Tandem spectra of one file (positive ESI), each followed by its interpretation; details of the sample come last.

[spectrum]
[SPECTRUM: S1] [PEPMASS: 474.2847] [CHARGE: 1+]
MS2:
"60.0807","76.3" C3H10N+
"69.0334","2.1"
"119.0853","100.0" C9H11+
"129.0542","3.2"
"135.0802","22.2" C9H11O+
"147.0650","3.3"
"281.1383","3.9"
"415.2114","4.7" C24H31O6+ (C3H9N lost)
Annotation: Precursor ion composition C27H40NO6+; no structure assigned. tR 42 s. Energy setting: 30.

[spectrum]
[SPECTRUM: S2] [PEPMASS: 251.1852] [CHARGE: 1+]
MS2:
"55.0542","9.1" C4H7+
"57.0699","10.8" C4H9+ (*CCCC)
"59.0491","13.1" C3H7O+
"83.0855","6.2" C6H11+
"89.0596","100.0" C4H9O2+ (*CCOCCO)
"101.0959","18.7" C6H13O+ (*CCOCCCC)
"133.0858","28.3" C6H13O3+ (*CCOCCOCCO)
"145.1222","12.0" C8H17O2+ (*CCOCCOCCCC)
"195.1230","7.3" C8H19O5+ (*OCCOCCOCCOCCO)
"195.1847","5.6"
Annotation: Tetraethyleneglycol monobutyl ether, C12H26O5, [M+H]+, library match (level 2). SMILES CCCCOCCOCCOCCOCCO A positional isomer or stereoisomer could give the same spectrum. tR 51 s. Energy setting: 30.

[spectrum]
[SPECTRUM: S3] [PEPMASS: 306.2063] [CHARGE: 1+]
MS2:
"62.0300","28.1"
"85.9660","29.0"
"102.0913","100.0" C5H12NO+
"113.0595","37.5" C6H9O2+
"123.1163","31.7" C9H15+
"275.7420","28.9"
"306.2065","88.6" C18H28NO3+ precursor
Annotation: Composition C18H28NO3+; not identified further. tR 56 s. Energy setting: 30.

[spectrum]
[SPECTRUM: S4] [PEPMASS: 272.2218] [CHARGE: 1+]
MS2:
"58.0651","100.0" C3H8N+
"109.1008","12.6" C8H13+
"111.0439","20.5" C6H7O2+
"113.0960","13.3" C7H13O+
"123.1165","52.7" C9H15+
"140.1432","15.4" C9H18N+
"167.1064","18.5"
"171.1491","25.9"
"254.2118","17.1" C15H28NO2+ (H2O lost)
"272.2232","16.9" C15H30NO3+ precursor
Annotation: Composition C15H30NO3+; not identified further. tR 51 s. Energy setting: 30.

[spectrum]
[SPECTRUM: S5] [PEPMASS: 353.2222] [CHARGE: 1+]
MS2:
"162.1275","100.0" C11H16N+
"163.1311","3.2"
"190.0858","7.7" C11H12NO2+
"244.1567","48.8" C15H20N2O+•
"262.1667","2.3"
"294.1852","6.1" C20H24NO+ (C2H5NO lost)
"322.1783","2.9"
"335.2114","6.8" C22H27N2O+ (H2O lost)
"353.2254","7.4" C22H29N2O2+ precursor
Annotation: Composition C22H29N2O2+; not identified further. Class: Oxazinanes. tR 56 s. Energy setting: 30.

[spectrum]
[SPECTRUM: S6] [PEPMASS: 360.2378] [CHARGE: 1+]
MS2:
"73.0282","10.1" C3H5O2+
"106.0859","6.0" C4H12NO2+
"116.1070","5.6" C6H14NO+
"123.1167","24.7" C9H15+
"129.0911","5.0" C7H13O2+
"146.1174","48.0" C7H16NO2+
"159.0655","7.2" C7H11O4+
"176.0915","12.1" C7H14NO4+
"216.1227","68.0" C10H18NO4+
"360.2382","100.0" C18H34NO6+ precursor
Annotation: C18H34NO6+; most likely C18H33NO6 as [M+H]+. No structure assigned. tR 50 s. Energy setting: 30.
Chance of each structure for C18H33NO6 [M+H]+: COC(=O)CCC(=O)OC1CC(C)(C)N(OCC(C)(C)O)C(C)(C)C1, p=34%; CC(C)(O)CON1C(C)(C)CC(OC(=O)CCCC(=O)O)CC1(C)C, p=11%; none of these, p=55%

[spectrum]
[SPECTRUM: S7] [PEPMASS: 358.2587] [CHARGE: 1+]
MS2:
"62.0599","4.9" C2H8NO+
"81.0696","2.0"
"101.0237","2.5"
"102.0911","100.0" C5H12NO+
"123.1166","19.3" C9H15+
"128.1066","4.6" C7H14NO+
"175.0965","2.3"
"184.1691","3.6"
"358.2589","69.2" C19H36NO5+ precursor
Annotation: Ion formula probably C19H36NO5+. tR 53 s. Energy setting: 30.
Chance of each structure for C19H35NO5 [M+H]+: CCCCOC(=O)CCC(=O)OC1CC(C)(C)N(CCO)C(C)(C)C1 (in silico), p=12%; none of these, p=88%

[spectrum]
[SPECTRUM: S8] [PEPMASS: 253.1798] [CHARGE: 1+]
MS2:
"83.0489","100.0" C5H7O+
"95.0855","57.3" C7H11+
"109.1011","36.5" C8H13+
"111.0439","62.1" C6H7O2+
"119.0856","37.8" C9H11+
"121.1010","54.7" C9H13+
"135.1168","53.9" C10H15+
"151.1109","37.2" C10H15O+
"235.1690","47.6" C15H23O2+ (H2O lost)
"253.1794","59.6" C15H25O3+ precursor
Annotation: Composition C15H25O3+; not identified further. tR 58 s. Energy setting: 30.

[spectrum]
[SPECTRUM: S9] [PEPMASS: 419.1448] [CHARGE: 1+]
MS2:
"60.0807","37.2" C3H10N+
"102.1276","21.7" C6H16N+
"119.0854","23.4" C9H11+
"120.0442","100.0" C7H6NO+
"120.0886","19.4"
"138.0546","19.1" C7H8NO2+
"163.1093","12.4"
Annotation: C20H23N2O8+ fits the precursor and fragments; [M+H]+ of C20H22N2O8. Structure not assigned. tR 41 s. Energy setting: 30.

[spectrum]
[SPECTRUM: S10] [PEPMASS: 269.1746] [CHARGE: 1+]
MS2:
"95.0853","53.4" C7H11+
"109.1011","100.0" C8H13+
"111.0805","98.2" C7H11O+
"123.1170","63.3" C9H15+
"135.1169","66.0" C10H15+
"139.1123","47.7" C9H15O+
"153.1278","47.6" C10H17O+
"165.0908","86.5" C10H13O2+
"183.1017","82.8" C10H15O3+ (C5H10O lost)
"251.2012","89.1"
Annotation: Composition C15H25O4+; not identified further. tR 59 s. Energy setting: 30.

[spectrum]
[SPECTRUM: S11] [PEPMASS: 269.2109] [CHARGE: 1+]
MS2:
"95.0854","71.7" C7H11+
"109.1011","65.8" C8H13+
"111.0804","100.0" C7H11O+
"113.0962","47.6" C7H13O+
"121.1010","54.6" C9H13+
"125.0957","47.9" C8H13O+
"135.1170","63.0" C10H15+
"165.0907","45.6"
"251.1995","48.9" C16H27O2+ (H2O lost)
"252.2321","69.8"
Annotation: Composition C16H29O3+; not identified further. tR 61 s. Energy setting: 30.
Chance of each structure for C16H28O3 [M+H]+: Trichobisabolin D, CC(=O)OC(C)CCCC(C)C1C=CC(C)(O)CC1, p=14%; none of these, p=86%

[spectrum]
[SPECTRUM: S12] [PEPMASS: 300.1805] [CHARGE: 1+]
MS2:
"60.0807","36.9" C3H10N+
"89.0594","100.0" C4H9O2+
"102.1279","11.7" C6H16N+
"123.1170","12.8" C9H15+
"133.0855","78.4" C6H13O3+
"136.0618","27.0"
"145.9128","8.4"
"177.1118","25.6" C8H17O4+
"242.2569","7.8"
"283.1758","36.9"
Annotation: Composition C15H26NO5+; not identified further. tR 42 s. Energy setting: 30.

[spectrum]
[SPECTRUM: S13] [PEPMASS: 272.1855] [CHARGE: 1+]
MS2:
"58.0651","56.1" C3H8N+
"81.0700","1.9"
"84.0806","3.2" C5H10N+
"115.0387","3.5" C5H7O3+
"123.1166","21.5" C9H15+
"133.0497","2.6" C5H9O4+
"140.1433","9.7" C9H18N+
"171.1493","2.2"
"272.1855","100.0" C14H26NO4+ precursor
Annotation: C14H26NO4+; most likely C14H25NO4 as [M+H]+. No structure assigned. Class: Fatty Acyls. tR 42 s. Energy setting: 30.
Chance of each structure for C14H25NO4 [M+H]+: COC(=O)CCC(=O)OC1CC(C)(C)NC(C)(C)C1, p=25%; CC1(C)CC(OC(=O)CCCC(=O)O)CC(C)(C)N1, p=23%; CC(CC(=O)OC1CC(C)(C)NC(C)(C)C1)C(=O)O, p=4%; none of these, p=48%

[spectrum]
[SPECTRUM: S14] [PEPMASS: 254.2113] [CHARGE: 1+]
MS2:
"74.0089","15.2"
"79.0073","15.6"
"95.0854","13.9" C7H11+
"97.0647","16.8" C6H9O+
"135.1167","19.4" C10H15+
"143.1064","16.2" C8H15O2+
"194.1539","68.6" C12H20NO+ (C3H8O lost)
"236.1719","21.7"
"236.2011","38.6" C15H26NO+ (H2O lost)
"254.2122","100.0" C15H28NO2+ precursor
Annotation: Composition C15H28NO2+; not identified further. tR 52 s. Energy setting: 30.

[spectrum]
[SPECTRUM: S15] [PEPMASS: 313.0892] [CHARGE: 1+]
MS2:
"60.0807","14.4"
"69.0699","6.0" C5H9+
"72.0809","6.5"
"105.0685","6.8"
"155.0314","30.3" C5H8NaO4+
"159.0654","29.2" C7H11O4+
"175.1932","5.9"
"178.0537","11.3"
"181.0473","27.2" C7H10NaO4+
"313.0887","100.0" C12H18NaO8+ precursor
Annotation: C12H18NaO8+; most likely C12H18O8 as [M+Na]+. No structure assigned. tR 43 s. Energy setting: 30.
Chance of each structure for C12H18O8 [M+Na]+: COC(=O)CCC(=O)OCCOC(=O)CCC(=O)OC, p=7%; 2-(2-acetyloxypropanoyloxy)ethyl 2-acetyloxypropanoate, CC(=O)OC(C)C(=O)OCCOC(=O)C(C)OC(C)=O, p=6%; 5-[2-(4-carboxybutanoyloxy)ethoxy]-5-oxopentanoic acid, O=C(O)CCCC(=O)OCCOC(=O)CCCC(=O)O, p=4%; none of these, p=83%

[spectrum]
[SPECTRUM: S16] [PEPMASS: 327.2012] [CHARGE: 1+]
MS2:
"60.0808","61.2"
"73.9453","21.6"
"89.0594","100.0" C4H9O2+ (*CCOCCO)
"133.0862","70.5" C6H13O3+ (*CCOCCOCCO)
"177.1123","28.1" C8H17O4+ (*CCOCCOCCOCCO)
"309.2531","23.2"
Annotation: Best structure, with high confidence: heptaethylene glycol, OCCOCCOCCOCCOCCOCCOCCO (C14H30O8, [M+H]+). tR 43 s. Energy setting: 30.
Chance of each structure for C14H30O8 [M+H]+: heptaethylene glycol, OCCOCCOCCOCCOCCOCCOCCO, p=93%; none of these, p=7%

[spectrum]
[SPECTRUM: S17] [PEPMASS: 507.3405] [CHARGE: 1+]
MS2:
"102.0912","6.3" C5H12NO+
"123.1182","5.5"
"184.1694","100.0" C11H22NO+
"236.1030","11.0" C13H16O4+•
"293.1599","13.4"
"324.1808","5.5" C17H26NO5+
"507.3412","58.7" C26H48N2NaO6+ precursor
Annotation: C26H48N2NaO6+; most likely C26H48N2O6 as [M+Na]+. No structure assigned. This ion alone may not settle the call. tR 49 s. Energy setting: 30.

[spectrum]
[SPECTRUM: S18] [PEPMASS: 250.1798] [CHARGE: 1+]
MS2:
"79.0541","19.9" C6H7+
"81.0696","100.0" C6H9+
"87.0183","15.5"
"95.0495","13.5" C6H7O+
"98.0963","30.2" C6H12N+
"107.0490","14.3" C7H7O+
"127.0504","14.1"
"164.1067","15.0" C10H14NO+ (C5H10O lost)
"170.0564","30.9"
"250.1813","34.8" C15H24NO2+ precursor
Annotation: C15H24NO2+; most likely C15H23NO2 as [M+H]+. No structure assigned. Class: Phenol ethers. tR 58 s. Energy setting: 30.

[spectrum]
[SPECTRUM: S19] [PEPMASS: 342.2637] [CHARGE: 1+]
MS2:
"69.0699","3.0" C5H9+
"83.0853","0.9" C6H11+
"88.1120","0.7" C5H14N+
"97.1009","1.0" C7H13+
"111.1167","2.1" C8H15+
"125.1322","0.6" C9H17+
"159.0651","7.8" C7H11O4+
"176.0915","3.5" C7H14NO4+
"210.2215","4.8" C14H28N+
"342.2637","100.0" C19H36NO4+ precursor
Annotation: Composition C19H36NO4+; not identified further. tR 54 s. Energy setting: 30.

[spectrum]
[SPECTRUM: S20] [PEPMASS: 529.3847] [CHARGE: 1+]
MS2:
"102.0912","32.9" C5H12NO+
"115.0868","3.4" C5H11N2O+
"119.0857","13.5" C9H11+
"123.1168","5.2" C9H15+
"146.1173","25.3" C7H16NO2+
"184.1688","14.8" C11H22NO+
"302.1970","5.2"
"346.2226","5.9" C17H32NO6+
"429.2982","3.6" C27H41O4+
"529.3846","100.0" C28H53N2O7+ precursor
Annotation: Composition C28H53N2O7+; not identified further. tR 46 s. Energy setting: 30.

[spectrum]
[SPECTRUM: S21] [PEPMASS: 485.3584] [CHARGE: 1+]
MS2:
"53.9288","5.5"
"102.0911","44.4" C5H12NO+
"123.1166","2.8" C9H15+
"128.1067","2.4" C7H14NO+
"184.1694","28.1" C11H22NO+
"202.1072","1.6"
"302.1960","13.1" C15H28NO5+
"345.2387","1.2"
"385.2696","6.7" C20H37N2O5+
"485.3581","100.0" C26H49N2O6+ precursor
Annotation: C26H49N2O6+; most likely C26H48N2O6 as [M+H]+. No structure assigned. Class: Piperidines. tR 47 s. Energy setting: 30.
Chance of each structure for C26H48N2O6 [M+H]+: CC1(C)CC(OC(=O)CCC(=O)OC2CC(C)(C)N(CCO)C(C)(C)C2)CC(C)(C)N1CCO, p=49%; CCON1C(C)(C)CC(OC(=O)CCC(=O)OC2CC(C)(C)N(OCC)C(C)(C)C2)CC1(C)C, p=5%; none of these, p=46%

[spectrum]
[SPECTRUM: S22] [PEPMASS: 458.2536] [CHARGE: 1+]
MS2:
"69.0335","2.8"
"107.0851","2.4"
"111.0437","2.3"
"119.0853","100.0" C9H11+
"120.0887","2.4"
"129.0545","4.4" C6H9O3+
"135.0802","31.9" C9H11O+
"147.0650","3.6"
"281.1374","2.4"
Annotation: Level 4: C26H36NO6+. tR 67 s. Energy setting: 30.

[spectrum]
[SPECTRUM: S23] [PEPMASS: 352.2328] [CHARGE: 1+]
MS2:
"99.0440","11.6" C5H7O2+
"101.0593","12.4" C5H9O2+
"101.0961","10.4" C6H13O+
"129.0547","54.4" C6H9O3+
"173.0806","100.0" C8H13O4+
"243.9173","10.2"
Annotation: C16H34NO7+; most likely C16H30O7 as [M+NH4]+. No structure assigned. tR 61 s. Energy setting: 30.
Chance of each structure for C16H30O7 [M+NH4]+: CCCCOCCOCCOCCOC(=O)CCCC(=O)OC (in silico), p=18%; none of these, p=82%

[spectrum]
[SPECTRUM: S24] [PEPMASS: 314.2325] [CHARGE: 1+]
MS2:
"58.0650","54.6" C3H8N+
"60.0809","3.8" C3H10N+
"83.0488","3.9" C5H7O+
"102.0913","10.0" C5H12NO+
"123.1168","19.2" C9H15+
"140.1432","13.4" C9H18N+
"159.0648","6.6" C7H11O4+
"214.1435","6.1" C11H20NO3+
"216.1230","55.3" C10H18NO4+ (C7H14 lost)
"314.2320","100.0" C17H32NO4+ precursor
Annotation: Composition C17H32NO4+; not identified further. tR 47 s. Energy setting: 30.

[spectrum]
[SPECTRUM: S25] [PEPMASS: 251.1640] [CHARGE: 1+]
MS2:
"69.0697","87.9" C5H9+
"81.0703","68.0" C6H9+
"90.1139","61.9"
"107.0857","78.3" C8H11+
"109.1014","73.0" C8H13+
"123.0800","84.8" C8H11O+
"149.1333","67.1"
"151.1119","100.0" C10H15O+
"233.1562","63.6"
Annotation: Composition C15H23O3+; not identified further. tR 64 s. Energy setting: 30.

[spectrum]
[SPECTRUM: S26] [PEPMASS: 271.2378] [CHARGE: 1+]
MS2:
"58.0651","100.0" C3H8N+
"84.0807","5.6" C5H10N+
"102.0910","8.2" C5H12NO+
"104.9923","4.2"
"115.0390","5.2"
"123.1165","35.8" C9H15+
"133.0499","3.7"
"140.1433","16.1" C9H18N+
"171.1488","11.6" C9H19N2O+
"271.2398","12.7" C15H31N2O2+ precursor
Annotation: C15H31N2O2+; most likely C15H30N2O2 as [M+H]+. No structure assigned. tR 45 s. Energy setting: 30.

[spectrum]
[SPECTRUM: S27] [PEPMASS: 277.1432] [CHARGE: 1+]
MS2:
"55.0541","8.7" C4H7+
"90.1170","5.7"
"109.1001","6.0" C8H13+
"133.0641","8.4" C9H9O+
"149.0232","100.0" C8H5O3+
Annotation: Composition C16H21O4+; not identified further. tR 64 s. Energy setting: 30.

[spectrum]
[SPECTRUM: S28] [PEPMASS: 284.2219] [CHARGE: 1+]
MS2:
"84.0807","100.0" C5H10N+
"99.0806","60.2" C6H11O+
"123.1159","68.6" C9H15+
"208.1719","67.4"
"284.2224","70.1" C16H30NO3+ precursor
Annotation: Composition C16H30NO3+; not identified further. tR 57 s. Energy setting: 30.

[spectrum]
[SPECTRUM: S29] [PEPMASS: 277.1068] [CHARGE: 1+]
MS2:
"52.9976","6.0"
"55.0542","13.6" C4H7+
"133.0647","14.6" C9H9O+
"149.0233","100.0" C8H5O3+
Annotation: Composition C15H17O5+; not identified further. Class: Benzene and substituted derivatives. tR 66 s. Energy setting: 30.

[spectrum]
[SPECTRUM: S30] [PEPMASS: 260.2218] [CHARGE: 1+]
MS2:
"59.0490","21.5" C3H7O+
"88.0754","25.1" C4H10NO+
"137.1326","12.1" C10H17+
"144.0437","5.3"
"154.1586","52.1" C10H20N+
"155.1430","7.7" C10H19O+
"172.1699","12.1" C10H22NO+ (C4H8O2 lost)
"203.0642","12.3"
"242.2108","23.9" C14H28NO2+ (H2O lost)
"260.2213","100.0" C14H30NO3+ precursor
Annotation: C14H30NO3+; most likely C14H29NO3 as [M+H]+. No structure assigned. tR 50 s. Energy setting: 30.

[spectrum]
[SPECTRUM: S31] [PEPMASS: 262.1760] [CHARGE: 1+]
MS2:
"60.0807","9.3" C3H10N+
"88.0388","7.6" C3H6NO2+
"102.0910","24.1" C5H12NO+
"116.0703","61.6" C5H10NO2+
"130.0861","12.4" C6H12NO2+
"132.1381","6.7" C7H18NO+
"171.1128","11.7" C8H15N2O2+ (C3H9NO2 lost)
"198.1239","18.4" C9H16N3O2+ (C2H8O2 lost)
"230.1495","35.5" C10H20N3O3+ (CH4O lost)
"262.1750","100.0" C11H24N3O4+ precursor
Annotation: Ion formula probably C11H24N3O4+. tR 42 s. Energy setting: 30.

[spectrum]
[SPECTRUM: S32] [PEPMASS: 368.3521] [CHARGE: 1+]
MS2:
"62.0600","9.8" C2H8NO+
"95.0851","5.4" C7H11+
"111.0815","3.5"
"151.1478","4.0" C11H19+
"264.2491","3.2"
"368.3525","100.0" C23H46NO2+ precursor
Annotation: NAE 21:1, C23H45NO2, [M+H]+; N-acylethanolamine by its class-specific fragments. tR 61 s. Energy setting: 30.

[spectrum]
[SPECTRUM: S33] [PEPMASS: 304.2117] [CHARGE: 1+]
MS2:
"84.0807","79.6" C5H10N+
"125.0966","81.7" C8H13O+
"143.1069","100.0" C8H15O2+
Annotation: Composition C15H30NO5+; not identified further. tR 63 s. Energy setting: 30.

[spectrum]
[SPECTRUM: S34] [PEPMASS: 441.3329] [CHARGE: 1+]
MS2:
"58.0650","2.8" C3H8N+
"102.0911","55.1" C5H12NO+
"119.0852","4.7" C9H11+
"123.1164","5.4" C9H15+
"140.1432","18.7" C9H18N+
"184.1696","9.0" C11H22NO+
"258.1705","3.1"
"301.2115","2.2" C15H29N2O4+
"341.2437","10.5" C18H33N2O4+
"441.3321","100.0" C24H45N2O5+ precursor
Annotation: C24H45N2O5+; most likely C24H44N2O5 as [M+H]+. No structure assigned. tR 43 s. Energy setting: 30.
Chance of each structure for C24H44N2O5 [M+H]+: CC1(C)CC(OC(=O)CCC(=O)OC2CC(C)(C)N(CCO)C(C)(C)C2)CC(C)(C)N1 (in silico), p=12%; none of these, p=88%

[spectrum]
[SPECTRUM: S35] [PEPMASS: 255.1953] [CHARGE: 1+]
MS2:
"83.0855","16.5" C6H11+
"109.1013","33.6" C8H13+
"111.0802","25.3" C7H11O+
"123.1167","44.7" C9H15+
"127.1115","100.0" C8H15O+
"129.0914","41.1" C7H13O2+
"139.1116","11.0" C9H15O+
"141.1276","26.6" C9H17O+
"169.1221","13.4" C10H17O2+ (C5H10O lost)
"237.1859","25.2"
Annotation: Composition C15H27O3+; not identified further. tR 61 s. Energy setting: 30.

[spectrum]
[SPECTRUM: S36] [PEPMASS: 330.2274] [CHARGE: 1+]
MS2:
"76.0756","7.8" C3H10NO+
"84.0806","3.1"
"115.0384","3.9"
"116.1068","100.0" C6H14NO+
"123.1165","25.4" C9H15+
"142.1227","3.6"
"166.1591","5.4" C11H20N+
"188.0918","4.9" C8H14NO4+
"289.0497","3.2"
"330.2271","54.8" C17H32NO5+ precursor
Annotation: C17H32NO5+; most likely C17H31NO5 as [M+H]+. No structure assigned. tR 56 s. Energy setting: 30.
Chance of each structure for C17H31NO5 [M+H]+: COCCN1C(C)(C)CC(OC(=O)CCCC(=O)O)CC1(C)C (in silico), p=9%; COCCN1C(C)(C)CC(OC(=O)CCC(=O)OC)CC1(C)C (in silico), p=6%; none of these, p=85%

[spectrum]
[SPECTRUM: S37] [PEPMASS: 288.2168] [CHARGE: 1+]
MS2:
"88.0755","65.7" C4H10NO+
"95.0858","50.0" C7H11+
"97.0652","35.0" C6H9O+
"106.0863","79.1" C4H12NO2+
"111.0798","31.1" C7H11O+
"118.1230","34.1" C6H16NO+
"128.0704","100.0" C6H10NO2+
"135.1170","31.8" C10H15+
"270.2823","33.8"
Annotation: Composition C15H30NO4+; not identified further. tR 54 s. Energy setting: 30.

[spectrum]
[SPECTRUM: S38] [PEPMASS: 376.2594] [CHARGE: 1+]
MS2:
"57.0695","0.6" C4H9+
"58.0651","0.8" C3H8N+
"115.0739","0.8"
"123.0798","0.7" C8H11O+
"209.1286","0.9" C11H17N2O2+
"292.2019","1.6" C16H26N3O2+ (C5H8O lost)
"293.1848","3.3" C16H25N2O3+ (C5H9N lost)
"302.1870","3.6" C19H26O3+•
"358.2487","1.4" C21H32N3O2+ (H2O lost)
"376.2592","100.0" C21H34N3O3+ precursor
Annotation: Composition C21H34N3O3+; not identified further. tR 61 s. Energy setting: 30.

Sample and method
Organism: Caenorhabditis elegans
Acquired on: Thermo Orbitrap ID-X Tribrid
Sample: material: whole worms (day 1 adults); genotype: wild type; medium: NGM plates with OP50, 51 mM NaCl; method: positive mode lipidomics, C18; time: day 1 adult; chromatography: Reversed phase; Thermo Accucore Vanquish C18+ UHPLC (100 x 2.1mm, 1.5um)
Project: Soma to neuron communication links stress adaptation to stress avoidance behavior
